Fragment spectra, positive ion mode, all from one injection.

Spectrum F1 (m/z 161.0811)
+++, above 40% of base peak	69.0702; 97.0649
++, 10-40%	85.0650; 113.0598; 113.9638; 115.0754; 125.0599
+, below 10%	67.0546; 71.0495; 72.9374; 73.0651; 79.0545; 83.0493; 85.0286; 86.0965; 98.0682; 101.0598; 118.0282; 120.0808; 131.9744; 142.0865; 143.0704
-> The ion is C7H13O4+. Elutes at 0.4 min.
Fragment ions: m/z 143.0704 C7H11O3+ (loss of H2O); m/z 125.0599 C7H9O2+ (loss of 2 H2O); m/z 115.0754 C6H11O2+ (loss of CH2O2); m/z 113.0598 C6H9O2+ (loss of CH4O2); m/z 101.0598 C5H9O2+ (loss of C2H4O2); m/z 97.0649 C6H9O+ (loss of CH2O2 + H2O); m/z 85.0650 C5H9O+ (loss of C2H4O3); m/z 83.0493 C5H7O+ (loss of C2H6O3); m/z 79.0545 C6H7+ (loss of CH6O4); m/z 73.0651 C4H9O+ (loss of C3H4O3); m/z 69.0702 C5H9+ (loss of C2H4O4); m/z 67.0546 C5H7+ (loss of C2H6O4)

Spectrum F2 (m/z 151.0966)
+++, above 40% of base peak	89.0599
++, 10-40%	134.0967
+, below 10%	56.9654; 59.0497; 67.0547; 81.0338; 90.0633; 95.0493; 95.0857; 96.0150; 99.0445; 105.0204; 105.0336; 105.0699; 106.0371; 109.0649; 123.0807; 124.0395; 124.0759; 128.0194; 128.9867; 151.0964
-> Likely formula C6H14O4 ([M+H]+, ion C6H15O4+). Elutes at 0.4 min.
Candidates for C6H14O4 [M+H]+, with the chance of each: Triethylene glycol, OCCOCCOCCO: 0.46; none of these: 0.54
Fragment ions: m/z 151.0964 C6H15O4+ (precursor); m/z 89.0599 C4H9O2+ (loss of C2H6O2); m/z 81.0338 C5H5O+ (loss of CH10O3); m/z 59.0497 C3H7O+ (loss of C3H8O3)

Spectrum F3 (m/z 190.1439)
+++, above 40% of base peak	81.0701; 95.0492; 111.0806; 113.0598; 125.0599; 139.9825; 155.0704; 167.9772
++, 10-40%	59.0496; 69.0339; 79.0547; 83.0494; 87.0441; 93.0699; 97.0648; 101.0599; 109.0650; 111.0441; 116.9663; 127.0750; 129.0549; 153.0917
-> Likely formula C9H16O3 ([M+NH4]+, ion C9H20NO3+). Elutes at 0.6 min.
Fragment ions: m/z 127.0750 C7H11O2+ (loss of C2H9NO); m/z 113.0598 C6H9O2+ (loss of C3H11NO); m/z 111.0806 C7H11O+ (loss of C2H9NO2); m/z 109.0650 C7H9O+ (loss of C2H11NO2); m/z 101.0599 C5H9O2+ (loss of C4H11NO); m/z 97.0648 C6H9O+ (loss of C3H11NO2); m/z 95.0492 C6H7O+ (loss of C3H13NO2); m/z 93.0699 C7H9+ (loss of C2H11NO3); m/z 87.0441 C4H7O2+; m/z 83.0494 C5H7O+; m/z 81.0701 C6H9+; m/z 79.0547 C6H7+; m/z 69.0339 C4H5O+; m/z 59.0496 C3H7O+

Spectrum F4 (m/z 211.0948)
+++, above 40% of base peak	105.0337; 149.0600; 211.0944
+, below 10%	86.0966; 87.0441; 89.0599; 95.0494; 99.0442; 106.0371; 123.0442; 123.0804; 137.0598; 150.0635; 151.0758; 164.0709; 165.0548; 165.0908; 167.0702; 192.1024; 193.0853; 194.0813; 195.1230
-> Unknown. Elutes at 0.6 min.

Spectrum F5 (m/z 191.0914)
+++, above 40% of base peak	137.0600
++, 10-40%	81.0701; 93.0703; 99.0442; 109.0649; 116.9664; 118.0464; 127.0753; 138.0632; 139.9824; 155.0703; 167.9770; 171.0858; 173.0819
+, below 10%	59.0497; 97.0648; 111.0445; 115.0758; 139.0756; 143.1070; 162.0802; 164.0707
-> Likely formula C8H14O5 ([M+H]+, ion C8H15O5+). Elutes at 0.9 min.
Fragment ions: m/z 173.0819 C8H13O4+ (loss of H2O); m/z 155.0703 C8H11O3+ (loss of 2 H2O); m/z 137.0600 C8H9O2+ (loss of 3 H2O); m/z 127.0753 C7H11O2+ (loss of CH2O2 + H2O); m/z 111.0445 C6H7O2+ (loss of C2H8O3); m/z 109.0649 C7H9O+ (loss of CH6O4); m/z 99.0442 C5H7O2+ (loss of C3H8O3); m/z 97.0648 C6H9O+ (loss of C2H6O4); m/z 93.0703 C7H9+ (loss of CH6O5); m/z 81.0701 C6H9+; m/z 59.0497 C3H7O+

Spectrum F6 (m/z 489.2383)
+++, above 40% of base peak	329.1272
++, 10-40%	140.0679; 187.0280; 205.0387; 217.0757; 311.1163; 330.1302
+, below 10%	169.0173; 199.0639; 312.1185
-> Not annotated. Elutes at 0.9 min.

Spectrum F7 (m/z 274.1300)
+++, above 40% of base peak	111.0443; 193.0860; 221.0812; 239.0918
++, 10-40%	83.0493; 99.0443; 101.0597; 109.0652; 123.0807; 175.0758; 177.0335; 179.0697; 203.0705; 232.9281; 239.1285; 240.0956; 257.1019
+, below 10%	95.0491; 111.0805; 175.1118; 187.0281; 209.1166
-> Likely formula C12H16O6 ([M+NH4]+, ion C12H20NO6+). Elutes at 1.1 min.
Fragment ions: m/z 257.1019 C12H17O6+ (loss of NH3); m/z 239.0918 C12H15O5+ (loss of H2O + NH3); m/z 221.0812 C12H13O4+ (loss of 2 H2O + NH3); m/z 203.0705 C12H11O3+ (loss of H9NO3); m/z 193.0860 C11H13O3+ (loss of CH7NO3); m/z 179.0697 C10H11O3+ (loss of C2H9NO3); m/z 175.0758 C11H11O2+ (loss of CH9NO4); m/z 111.0805 C7H11O+; m/z 111.0443 C6H7O2+; m/z 109.0652 C7H9O+; m/z 101.0597 C5H9O2+; m/z 99.0443 C5H7O2+; m/z 95.0491 C6H7O+; m/z 83.0493 C5H7O+

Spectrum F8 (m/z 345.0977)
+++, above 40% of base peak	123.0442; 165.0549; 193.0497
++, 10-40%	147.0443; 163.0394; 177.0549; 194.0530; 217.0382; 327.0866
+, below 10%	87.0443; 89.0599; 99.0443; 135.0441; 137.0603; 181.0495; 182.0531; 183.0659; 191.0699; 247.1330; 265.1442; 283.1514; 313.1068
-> The ion is C18H17O7+. Elutes at 1.5 min.
Fragment ions: m/z 327.0866 C18H15O6+ (loss of H2O); m/z 193.0497 C10H9O4+; m/z 191.0699 C11H11O3+; m/z 183.0659 C9H11O4+; m/z 181.0495 C9H9O4+; m/z 177.0549 C10H9O3+; m/z 165.0549 C9H9O3+; m/z 163.0394 C9H7O3+; m/z 147.0443 C9H7O2+; m/z 137.0603 C8H9O2+; m/z 135.0441 C8H7O2+; m/z 123.0442 C7H7O2+; m/z 99.0443 C5H7O2+; m/z 89.0599 C4H9O2+; m/z 87.0443 C4H7O2+

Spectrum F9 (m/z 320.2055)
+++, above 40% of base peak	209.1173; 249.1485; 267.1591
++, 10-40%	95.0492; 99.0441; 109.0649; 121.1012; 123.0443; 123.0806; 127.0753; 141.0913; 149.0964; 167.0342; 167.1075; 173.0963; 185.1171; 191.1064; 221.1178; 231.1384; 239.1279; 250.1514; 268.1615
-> Likely formula C15H26O6 ([M+NH4]+, ion C15H30NO6+). Elutes at 1.6 min.
Fragment ions: m/z 267.1591 C15H23O4+ (loss of 2 H2O + NH3); m/z 249.1485 C15H21O3+ (loss of H9NO3); m/z 239.1279 C13H19O4+ (loss of C2H11NO2); m/z 231.1384 C15H19O2+ (loss of H11NO4); m/z 221.1178 C13H17O3+ (loss of C2H13NO3); m/z 209.1173 C12H17O3+; m/z 191.1064 C12H15O2+; m/z 185.1171 C10H17O3+; m/z 173.0963 C12H13O+; m/z 167.1075 C10H15O2+; m/z 167.0342 C8H7O4+; m/z 149.0964 C10H13O+; m/z 141.0913 C8H13O2+; m/z 127.0753 C7H11O2+; m/z 123.0443 C7H7O2+; m/z 109.0649 C7H9O+; m/z 99.0441 C5H7O2+; m/z 95.0492 C6H7O+

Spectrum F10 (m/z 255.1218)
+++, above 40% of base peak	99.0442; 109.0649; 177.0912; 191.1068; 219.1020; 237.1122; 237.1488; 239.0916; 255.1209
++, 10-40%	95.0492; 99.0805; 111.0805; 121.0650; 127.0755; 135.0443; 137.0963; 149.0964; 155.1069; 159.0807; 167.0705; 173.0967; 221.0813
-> The ion is C13H19O5+. Elutes at 1.8 min.
Fragment ions: m/z 255.1209 C13H19O5+ (precursor); m/z 239.0916 C12H15O5+ (loss of CH4); m/z 237.1122 C13H17O4+ (loss of H2O); m/z 221.0813 C12H13O4+ (loss of CH6O); m/z 219.1020 C13H15O3+ (loss of 2 H2O); m/z 191.1068 C12H15O2+ (loss of CH2O2 + H2O); m/z 177.0912 C11H13O2+ (loss of C2H6O3); m/z 173.0967 C12H13O+ (loss of CH6O4); m/z 167.0705 C9H11O3+ (loss of C4H8O2); m/z 159.0807 C11H11O+ (loss of C2H8O4); m/z 155.1069 C9H15O2+; m/z 149.0964 C10H13O+; m/z 137.0963 C9H13O+; m/z 135.0443 C8H7O2+; m/z 127.0755 C7H11O2+; m/z 121.0650 C8H9O+; m/z 111.0805 C7H11O+; m/z 109.0649 C7H9O+; m/z 99.0805 C6H11O+; m/z 99.0442 C5H7O2+; m/z 95.0492 C6H7O+

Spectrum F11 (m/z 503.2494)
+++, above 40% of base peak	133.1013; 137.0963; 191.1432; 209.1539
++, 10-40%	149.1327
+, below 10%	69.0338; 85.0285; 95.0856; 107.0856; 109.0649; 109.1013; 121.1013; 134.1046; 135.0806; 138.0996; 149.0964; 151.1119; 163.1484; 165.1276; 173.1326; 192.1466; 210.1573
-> The ion is C24H39O11+. Likely class: Fatty Acyls. Elutes at 2.1 min.
Fragment ions: m/z 209.1539 C13H21O2+; m/z 191.1432 C13H19O+; m/z 173.1326 C13H17+; m/z 165.1276 C11H17O+; m/z 163.1484 C12H19+; m/z 151.1119 C10H15O+; m/z 149.1327 C11H17+; m/z 137.0963 C9H13O+; m/z 133.1013 C10H13+; m/z 107.0856 C8H11+

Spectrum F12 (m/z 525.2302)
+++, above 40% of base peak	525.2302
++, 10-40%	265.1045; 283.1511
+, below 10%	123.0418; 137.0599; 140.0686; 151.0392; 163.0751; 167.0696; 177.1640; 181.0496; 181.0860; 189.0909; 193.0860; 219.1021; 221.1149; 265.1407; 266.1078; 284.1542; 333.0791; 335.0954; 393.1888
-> Likely formula C24H38O11 ([M+Na]+, ion C24H38NaO11+). Elutes at 2.1 min.
Candidates for C24H38O11 [M+Na]+, with the chance of each: Eriojaposide A, CC1=CC(=O)CC(C)(C)C1C=CC(C)OC1OC(COC2OCC(O)C(O)C2O)C(O)C(O)C1O: 0.07; CC(=O)C=CC1=C(C)CC(OC2OC(COC3OCC(O)(CO)C3O)C(O)C(O)C2O)CC1(C)C: 0.03; none of these: 0.90
Fragment ions: m/z 525.2302 C24H38NaO11+ (precursor); m/z 393.1888 C19H30NaO7+; m/z 333.0791 C11H18NaO10+; m/z 283.1511 C13H24NaO5+; m/z 265.1407 C13H22NaO4+; m/z 265.1045 C12H18NaO5+; m/z 221.1149 C11H18NaO3+; m/z 219.1021 C13H15O3+; m/z 193.0860 C11H13O3+; m/z 189.0909 C12H13O2+; m/z 181.0860 C10H13O3+; m/z 181.0496 C9H9O4+; m/z 177.1640 C13H21+; m/z 167.0696 C9H11O3+; m/z 163.0751 C10H11O2+; m/z 151.0392 C8H7O3+; m/z 137.0599 C8H9O2+; m/z 123.0418 C5H8NaO2+

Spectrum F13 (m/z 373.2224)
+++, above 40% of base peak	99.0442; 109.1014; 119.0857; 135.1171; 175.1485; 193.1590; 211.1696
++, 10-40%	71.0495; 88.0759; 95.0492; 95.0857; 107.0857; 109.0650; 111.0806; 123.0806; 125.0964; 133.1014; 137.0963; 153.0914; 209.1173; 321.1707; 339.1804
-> Likely formula C19H32O7 ([M+H]+, ion C19H33O7+). Elutes at 2.3 min.
Fragment ions: m/z 339.1804 C18H27O6+ (loss of CH6O); m/z 321.1707 C18H25O5+ (loss of CH8O2); m/z 211.1696 C13H23O2+; m/z 209.1173 C12H17O3+; m/z 193.1590 C13H21O+; m/z 175.1485 C13H19+; m/z 153.0914 C9H13O2+; m/z 137.0963 C9H13O+; m/z 135.1171 C10H15+; m/z 133.1014 C10H13+; m/z 119.0857 C9H11+; m/z 111.0806 C7H11O+; m/z 109.1014 C8H13+; m/z 109.0650 C7H9O+; m/z 107.0857 C8H11+; m/z 99.0442 C5H7O2+; m/z 95.0857 C7H11+; m/z 95.0492 C6H7O+; m/z 71.0495 C4H7O+

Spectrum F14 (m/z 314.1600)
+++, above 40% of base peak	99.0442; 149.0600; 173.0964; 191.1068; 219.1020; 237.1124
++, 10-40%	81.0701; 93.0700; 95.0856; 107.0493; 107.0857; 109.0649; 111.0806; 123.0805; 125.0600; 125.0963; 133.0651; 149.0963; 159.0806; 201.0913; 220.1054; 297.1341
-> The ion is C15H24NO6+. Elutes at 2.3 min.
Fragment ions: m/z 297.1341 C15H21O6+ (loss of NH3); m/z 237.1124 C13H17O4+ (loss of C2H7NO2); m/z 219.1020 C13H15O3+ (loss of C2H9NO3); m/z 201.0913 C13H13O2+; m/z 191.1068 C12H15O2+; m/z 173.0964 C12H13O+; m/z 159.0806 C11H11O+; m/z 149.0963 C10H13O+; m/z 149.0600 C9H9O2+; m/z 133.0651 C9H9O+; m/z 125.0600 C7H9O2+; m/z 111.0806 C7H11O+; m/z 109.0649 C7H9O+; m/z 107.0857 C8H11+; m/z 107.0493 C7H7O+; m/z 99.0442 C5H7O2+; m/z 95.0856 C7H11+; m/z 93.0700 C7H9+; m/z 81.0701 C6H9+

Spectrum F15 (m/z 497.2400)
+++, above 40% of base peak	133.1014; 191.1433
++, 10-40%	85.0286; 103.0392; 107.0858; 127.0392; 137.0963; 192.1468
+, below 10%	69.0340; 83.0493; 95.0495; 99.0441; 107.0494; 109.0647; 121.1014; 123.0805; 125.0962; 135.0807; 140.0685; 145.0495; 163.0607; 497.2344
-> The ion is C25H37O10+. Elutes at 2.4 min.
Fragment ions: m/z 497.2344 C25H37O10+ (precursor); m/z 191.1433 C13H19O+; m/z 163.0607 C6H11O5+; m/z 145.0495 C6H9O4+; m/z 137.0963 C9H13O+; m/z 133.1014 C10H13+; m/z 127.0392 C6H7O3+; m/z 109.0647 C7H9O+; m/z 107.0858 C8H11+; m/z 107.0494 C7H7O+; m/z 103.0392 C4H7O3+; m/z 99.0441 C5H7O2+; m/z 95.0495 C6H7O+; m/z 85.0286 C4H5O2+; m/z 83.0493 C5H7O+; m/z 69.0340 C4H5O+

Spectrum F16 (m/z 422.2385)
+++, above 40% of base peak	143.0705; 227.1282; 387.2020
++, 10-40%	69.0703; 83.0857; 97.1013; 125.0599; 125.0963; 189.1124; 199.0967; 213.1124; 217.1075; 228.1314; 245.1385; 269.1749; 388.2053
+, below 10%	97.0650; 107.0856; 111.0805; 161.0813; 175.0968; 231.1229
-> Best ion formula, uncertain: C19H36NO9+. Elutes at 2.7 min.
Fragment ions: m/z 387.2020 C19H31O8+ (loss of H2O + NH3); m/z 269.1749 C15H25O4+; m/z 245.1385 C12H21O5+; m/z 231.1229 C11H19O5+; m/z 227.1282 C12H19O4+; m/z 217.1075 C10H17O5+; m/z 213.1124 C11H17O4+; m/z 199.0967 C10H15O4+; m/z 189.1124 C9H17O4+; m/z 175.0968 C8H15O4+; m/z 161.0813 C7H13O4+; m/z 143.0705 C7H11O3+; m/z 125.0599 C7H9O2+; m/z 111.0805 C7H11O+; m/z 107.0856 C8H11+; m/z 97.1013 C7H13+; m/z 97.0650 C6H9O+; m/z 83.0857 C6H11+; m/z 69.0703 C5H9+

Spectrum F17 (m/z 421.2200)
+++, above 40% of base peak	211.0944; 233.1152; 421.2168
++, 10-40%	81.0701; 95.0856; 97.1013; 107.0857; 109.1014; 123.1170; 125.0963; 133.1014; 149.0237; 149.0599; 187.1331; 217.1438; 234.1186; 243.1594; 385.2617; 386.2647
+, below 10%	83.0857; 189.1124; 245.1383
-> Likely formula C21H34O7 ([M+Na]+, ion C21H34NaO7+). Elutes at 3.2 min.
Fragment ions: m/z 421.2168 C21H34NaO7+ (precursor); m/z 245.1383 C12H21O5+; m/z 243.1594 C13H23O4+; m/z 233.1152 C12H18NaO3+; m/z 217.1438 C11H21O4+; m/z 211.0944 C9H16NaO4+; m/z 189.1124 C9H17O4+; m/z 187.1331 C10H19O3+; m/z 149.0599 C9H9O2+; m/z 149.0237 C8H5O3+; m/z 133.1014 C10H13+; m/z 123.1170 C9H15+; m/z 109.1014 C8H13+; m/z 107.0857 C8H11+; m/z 97.1013 C7H13+; m/z 95.0856 C7H11+; m/z 83.0857 C6H11+; m/z 81.0701 C6H9+

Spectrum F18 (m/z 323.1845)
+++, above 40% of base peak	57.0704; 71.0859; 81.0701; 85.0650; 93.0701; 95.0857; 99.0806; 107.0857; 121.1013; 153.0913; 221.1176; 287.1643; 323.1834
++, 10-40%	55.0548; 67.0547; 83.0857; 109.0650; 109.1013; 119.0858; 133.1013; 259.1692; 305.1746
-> The ion is C18H27O5+. Another ion of the same compound would help confirm this. Elutes at 3.6 min.
Fragment ions: m/z 323.1834 C18H27O5+ (precursor); m/z 305.1746 C18H25O4+ (loss of H2O); m/z 287.1643 C18H23O3+ (loss of 2 H2O); m/z 259.1692 C17H23O2+ (loss of CH2O2 + H2O); m/z 221.1176 C13H17O3+; m/z 153.0913 C9H13O2+; m/z 133.1013 C10H13+; m/z 119.0858 C9H11+; m/z 109.1013 C8H13+; m/z 109.0650 C7H9O+; m/z 107.0857 C8H11+; m/z 99.0806 C6H11O+; m/z 95.0857 C7H11+; m/z 93.0701 C7H9+; m/z 85.0650 C5H9O+; m/z 83.0857 C6H11+; m/z 81.0701 C6H9+; m/z 71.0859 C5H11+; m/z 67.0547 C5H7+; m/z 57.0704 C4H9+; m/z 55.0548 C4H7+

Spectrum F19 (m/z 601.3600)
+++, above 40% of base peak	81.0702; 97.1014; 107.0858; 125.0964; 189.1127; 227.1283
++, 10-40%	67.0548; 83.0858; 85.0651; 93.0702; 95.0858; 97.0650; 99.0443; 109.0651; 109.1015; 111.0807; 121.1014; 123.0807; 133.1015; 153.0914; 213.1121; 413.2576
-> The ion is C31H53O11+. Another ion of the same compound would help confirm this. Elutes at 3.9 min.
Fragment ions: m/z 227.1283 C12H19O4+; m/z 213.1121 C11H17O4+; m/z 189.1127 C9H17O4+; m/z 153.0914 C9H13O2+; m/z 133.1015 C10H13+; m/z 111.0807 C7H11O+; m/z 109.1015 C8H13+; m/z 109.0651 C7H9O+; m/z 107.0858 C8H11+; m/z 99.0443 C5H7O2+; m/z 97.1014 C7H13+; m/z 97.0650 C6H9O+; m/z 95.0858 C7H11+; m/z 93.0702 C7H9+; m/z 85.0651 C5H9O+; m/z 83.0858 C6H11+; m/z 81.0702 C6H9+; m/z 67.0548 C5H7+

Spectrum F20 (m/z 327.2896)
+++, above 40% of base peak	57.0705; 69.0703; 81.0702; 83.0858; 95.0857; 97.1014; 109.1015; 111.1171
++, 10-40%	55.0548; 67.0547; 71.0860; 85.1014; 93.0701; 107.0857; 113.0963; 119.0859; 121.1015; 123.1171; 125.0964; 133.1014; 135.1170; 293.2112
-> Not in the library, but it fragments like FA 18:2;O offset by +30.0470 = +C2H6. That gives C20H38O3 ([M+H]+). Treat the relationship as a lead only. Elutes at 3.9 min.
Fragment ions: m/z 135.1170 C10H15+; m/z 133.1014 C10H13+; m/z 123.1171 C9H15+; m/z 119.0859 C9H11+; m/z 113.0963 C7H13O+; m/z 111.1171 C8H15+; m/z 109.1015 C8H13+; m/z 107.0857 C8H11+; m/z 97.1014 C7H13+; m/z 95.0857 C7H11+; m/z 93.0701 C7H9+; m/z 85.1014 C6H13+; m/z 83.0858 C6H11+; m/z 81.0702 C6H9+; m/z 71.0860 C5H11+; m/z 69.0703 C5H9+; m/z 67.0547 C5H7+; m/z 57.0705 C4H9+; m/z 55.0548 C4H7+

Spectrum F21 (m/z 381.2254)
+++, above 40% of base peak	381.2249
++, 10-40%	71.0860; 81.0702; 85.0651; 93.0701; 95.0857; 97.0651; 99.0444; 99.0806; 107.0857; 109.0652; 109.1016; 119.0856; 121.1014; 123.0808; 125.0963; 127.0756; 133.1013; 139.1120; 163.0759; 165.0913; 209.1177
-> The ion is C19H34NaO6+. Another ion of the same compound would help confirm this. Elutes at 3.9 min.
Fragment ions: m/z 381.2249 C19H34NaO6+ (precursor); m/z 209.1177 C12H17O3+; m/z 165.0913 C10H13O2+; m/z 163.0759 C10H11O2+; m/z 139.1120 C9H15O+; m/z 133.1013 C10H13+; m/z 127.0756 C7H11O2+; m/z 119.0856 C9H11+; m/z 109.1016 C8H13+; m/z 109.0652 C7H9O+; m/z 107.0857 C8H11+; m/z 99.0806 C6H11O+; m/z 99.0444 C5H7O2+; m/z 97.0651 C6H9O+; m/z 95.0857 C7H11+; m/z 93.0701 C7H9+; m/z 85.0651 C5H9O+; m/z 81.0702 C6H9+; m/z 71.0860 C5H11+

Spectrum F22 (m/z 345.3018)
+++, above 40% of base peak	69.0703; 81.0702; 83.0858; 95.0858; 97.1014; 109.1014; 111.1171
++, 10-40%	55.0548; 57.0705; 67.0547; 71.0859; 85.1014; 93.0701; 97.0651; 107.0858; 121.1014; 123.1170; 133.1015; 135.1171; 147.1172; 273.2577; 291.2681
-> Likely formula C20H40O4 ([M+H]+, ion C20H41O4+). Elutes at 3.9 min.
Fragment ions: m/z 291.2681 C20H35O+ (loss of 3 H2O); m/z 273.2577 C20H33+ (loss of H8O4); m/z 147.1172 C11H15+; m/z 135.1171 C10H15+; m/z 133.1015 C10H13+; m/z 123.1170 C9H15+; m/z 111.1171 C8H15+; m/z 109.1014 C8H13+; m/z 107.0858 C8H11+; m/z 97.1014 C7H13+; m/z 97.0651 C6H9O+; m/z 95.0858 C7H11+; m/z 93.0701 C7H9+; m/z 85.1014 C6H13+; m/z 83.0858 C6H11+; m/z 81.0702 C6H9+; m/z 71.0859 C5H11+; m/z 69.0703 C5H9+; m/z 67.0547 C5H7+; m/z 57.0705 C4H9+; m/z 55.0548 C4H7+

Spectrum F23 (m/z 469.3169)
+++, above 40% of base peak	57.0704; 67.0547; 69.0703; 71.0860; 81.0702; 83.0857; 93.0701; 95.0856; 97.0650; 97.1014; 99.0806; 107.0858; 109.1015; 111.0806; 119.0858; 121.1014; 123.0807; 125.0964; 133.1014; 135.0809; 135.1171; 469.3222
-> No annotation. Elutes at 4.1 min.

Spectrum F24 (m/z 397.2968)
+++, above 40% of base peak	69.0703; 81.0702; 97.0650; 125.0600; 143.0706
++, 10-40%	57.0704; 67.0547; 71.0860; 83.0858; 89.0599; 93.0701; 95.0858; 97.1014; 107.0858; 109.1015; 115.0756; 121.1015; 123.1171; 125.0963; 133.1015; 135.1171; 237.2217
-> Best ion formula, uncertain: C23H41O5+. Elutes at 4.1 min.
Fragment ions: m/z 237.2217 C16H29O+; m/z 143.0706 C7H11O3+; m/z 135.1171 C10H15+; m/z 133.1015 C10H13+; m/z 125.0600 C7H9O2+; m/z 123.1171 C9H15+; m/z 115.0756 C6H11O2+; m/z 109.1015 C8H13+; m/z 107.0858 C8H11+; m/z 97.1014 C7H13+; m/z 97.0650 C6H9O+; m/z 95.0858 C7H11+; m/z 93.0701 C7H9+; m/z 83.0858 C6H11+; m/z 81.0702 C6H9+; m/z 71.0860 C5H11+; m/z 69.0703 C5H9+; m/z 67.0547 C5H7+; m/z 57.0704 C4H9+

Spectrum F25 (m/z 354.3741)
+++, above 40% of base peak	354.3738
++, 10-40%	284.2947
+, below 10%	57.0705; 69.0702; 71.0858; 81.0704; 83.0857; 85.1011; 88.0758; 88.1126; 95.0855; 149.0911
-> [M+H]+ of C23H47NO. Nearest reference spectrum amylamine-C18:0, CCCCCCCCCCCCCCCCCC(=O)NCCCCC; the fit is partial, so an isomer is as likely. Branching and double-bond position are not determined by this spectrum. Elutes at 5.8 min.
Fragment ions: m/z 354.3738 C23H48NO+ (precursor); m/z 284.2947 C18H38NO+ (loss of C5H10); m/z 95.0855 C7H11+; m/z 88.1126 C5H14N+; m/z 88.0758 C4H10NO+; m/z 85.1011 C6H13+; m/z 83.0857 C6H11+; m/z 81.0704 C6H9+; m/z 71.0858 C5H11+; m/z 69.0702 C5H9+; m/z 57.0705 C4H9+

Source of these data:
Species: Homo sapiens
Instrument: Q Exactive
Study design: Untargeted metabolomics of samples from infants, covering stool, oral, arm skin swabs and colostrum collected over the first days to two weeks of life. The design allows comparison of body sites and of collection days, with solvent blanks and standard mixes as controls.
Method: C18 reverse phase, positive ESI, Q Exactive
Extract: ethanol-water (9:1)
Time: day 2
Material: arm skin swab
